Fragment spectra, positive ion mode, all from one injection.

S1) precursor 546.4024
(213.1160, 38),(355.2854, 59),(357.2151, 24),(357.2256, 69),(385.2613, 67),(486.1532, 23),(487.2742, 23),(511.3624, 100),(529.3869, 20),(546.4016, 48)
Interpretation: Composition C29H56NO8+; not identified further. Likely class: Glycerolipids. Estimated probability 0.97. Elutes at 2.5 min.
Peaks:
213.1160 C14H15NO+•
355.2854 C21H39O4+
357.2151 C18H31NO6+•
357.2256 C19H33O6+
385.2613 C21H37O6+
511.3624 C29H51O7+ (loss of H2O + NH3)
546.4016 C29H56NO8+ precursor

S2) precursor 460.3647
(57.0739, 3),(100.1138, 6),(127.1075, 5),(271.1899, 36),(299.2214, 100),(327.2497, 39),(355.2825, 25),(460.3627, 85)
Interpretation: Likely formula C25H46O6 ([M+NH4]+, ion C25H50NO6+). Likely class: Glycerolipids. Estimated probability 0.99. Elutes at 4.3 min.
Peaks:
271.1899 C15H27O4+
299.2214 C17H31O4+
355.2825 C21H39O4+
460.3627 C25H50NO6+ precursor

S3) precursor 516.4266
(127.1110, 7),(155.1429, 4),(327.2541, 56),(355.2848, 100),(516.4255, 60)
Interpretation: Likely formula C29H54O6 ([M+NH4]+, ion C29H58NO6+). Estimated probability 0.99. Elutes at 5.8 min.
Peaks:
127.1110 C8H15O+
155.1429 C10H19O+
327.2541 C19H35O4+
355.2848 C21H39O4+
516.4255 C29H58NO6+ precursor

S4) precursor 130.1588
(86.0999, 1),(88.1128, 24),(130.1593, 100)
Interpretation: Composition C8H20N+; not identified further. Estimated probability 1.00. Elutes at 2.6 min.
Peaks:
88.1128 C5H14N+ (loss of C3H6)
130.1593 C8H20N+ precursor

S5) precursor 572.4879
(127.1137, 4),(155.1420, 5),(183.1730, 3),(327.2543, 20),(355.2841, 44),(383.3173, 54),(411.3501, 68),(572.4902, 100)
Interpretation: triacylglycerol; TG 30:0; C33H62O6; [M+NH4]+. Sum composition; the individual chains are not resolved. Elutes at 7.2 min.
Peaks:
155.1420 C10H19O+
327.2543 C19H35O4+
355.2841 C21H39O4+
383.3173 C23H43O4+
411.3501 C25H47O4+
572.4902 C33H66NO6+ precursor

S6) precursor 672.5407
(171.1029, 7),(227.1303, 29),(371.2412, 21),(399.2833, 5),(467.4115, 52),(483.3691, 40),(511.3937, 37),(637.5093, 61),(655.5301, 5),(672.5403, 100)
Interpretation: Composition C38H74NO8+; not identified further. Likely class: Glycerolipids. Estimated probability 0.97. Elutes at 5.8 min.
Peaks:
171.1029 C9H15O3+
227.1303 C15H17NO+•
371.2412 C20H35O6+
467.4115 C29H55O4+
483.3691 C28H51O6+
637.5093 C38H69O7+ (loss of H2O + NH3)
672.5403 C38H74NO8+ precursor

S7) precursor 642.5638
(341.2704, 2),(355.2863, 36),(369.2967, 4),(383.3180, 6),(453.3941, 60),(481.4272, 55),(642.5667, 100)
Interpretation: [M+NH4]+ of TG 35:0, C38H72O6 (rule-based lipid annotation). Elutes at 8.5 min.
Peaks:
355.2863 C21H39O4+
383.3180 C23H43O4+
453.3941 C28H53O4+
481.4272 C30H57O4+
642.5667 C38H76NO6+ precursor

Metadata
Run type: standard
Method: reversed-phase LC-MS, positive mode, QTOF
Material: lipid standards
Study: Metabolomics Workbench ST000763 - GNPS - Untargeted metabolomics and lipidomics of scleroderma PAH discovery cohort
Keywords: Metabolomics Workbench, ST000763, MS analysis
